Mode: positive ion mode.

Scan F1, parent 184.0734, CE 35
**Large [above 40% of base peak]** 86.096 [C5H12N+]
**Medium [10-40%]** 45.033 [C2H5O+],60.081 [C3H10N+],71.073,98.984 [H4O4P+],125.000 [C2H6O4P+],184.073 [precursor]
**Small [below 10%]** 104.107 [C5H14NO+],119.019
ID: The ion is C5H15NO4P+. Elutes at 809 s.

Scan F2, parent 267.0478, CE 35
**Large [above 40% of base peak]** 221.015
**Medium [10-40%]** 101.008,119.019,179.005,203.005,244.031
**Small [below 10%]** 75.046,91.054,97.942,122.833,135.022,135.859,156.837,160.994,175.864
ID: Unassigned. Elutes at 810 s.

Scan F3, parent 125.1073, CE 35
**Large [above 40% of base peak]** 125.107 [precursor]
**Medium [10-40%]** 57.070 [C4H9+],69.044 [C3H5N2+],109.076 [C6H9N2+],110.084
**Small [below 10%]** 41.038 [C3H5+],42.034 [C2H4N+],43.018,47.956,95.060 [C5H7N2+],107.060
ID: The ion is C7H13N2+. Likely class: Azoles. Elutes at 810 s.

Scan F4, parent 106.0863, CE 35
**Large [above 40% of base peak]** 44.049 [C2H6N+],45.033 [C2H5O+],70.065 [C4H8N+],88.075 [C4H10NO+],106.086 [precursor]
**Medium [10-40%]** 42.034 [C2H4N+]
**Small [below 10%]** 41.039 [C3H5+],80.903
ID: Diethanolamine, C4H11NO2, [M+H]+, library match (level 2). SMILES OCCNCCO. (Organonitrogen compounds). Elutes at 812 s.

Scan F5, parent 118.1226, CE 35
**Large [above 40% of base peak]** 86.096 [C5H12N+]
**Medium [10-40%]** 58.065 [C3H8N+],118.122 [precursor]
**Small [below 10%]** 59.073,74.060,95.049,100.112 [C6H14N+],101.120
ID: The ion is C6H16NO+. Elutes at 813 s.

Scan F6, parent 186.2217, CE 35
**Large [above 40% of base peak]** 57.070 [C4H9+],130.159 [C8H20N+],186.221 [precursor]
**Medium [10-40%]** 41.038,74.096 [C4H12N+],86.096 [C5H12N+]
**Small [below 10%]** 44.049,60.081,62.929,72.081 [C4H10N+],76.027,128.143 [C8H18N+]
ID: Level 3: C12H27N | [M+H]+ | Tributylamine or isomer | CCCCN(CCCC)CCCC. Elutes at 813 s.

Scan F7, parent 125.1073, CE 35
**Large [above 40% of base peak]** 125.107 [precursor]
**Medium [10-40%]** 57.070 [C4H9+],69.045 [C3H5N2+],109.076 [C6H9N2+],110.084
**Small [below 10%]** 41.038 [C3H5+],42.034 [C2H4N+],43.018,45.952,59.037,59.997,60.044,75.991,79.977,80.026,82.034,83.060 [C4H7N2+],84.044,95.060 [C5H7N2+],96.992,108.103,121.974
ID: The ion is C7H13N2+. Likely class: Azoles. Elutes at 815 s.

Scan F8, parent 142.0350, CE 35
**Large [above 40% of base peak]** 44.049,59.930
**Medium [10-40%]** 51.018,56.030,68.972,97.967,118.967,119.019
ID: Unknown. Elutes at 817 s.

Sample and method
Organism: Homo sapiens
Instrument: Thermo Orbitrap Fusion Lumos Tribrid
Run details: treatment: rapamycin (mTOR inhibitor); health: leukemia, short-term responder to CD19 CAR T therapy; method: HILIC positive mode; material: CAR-T cells; outcome: Short term responders
Data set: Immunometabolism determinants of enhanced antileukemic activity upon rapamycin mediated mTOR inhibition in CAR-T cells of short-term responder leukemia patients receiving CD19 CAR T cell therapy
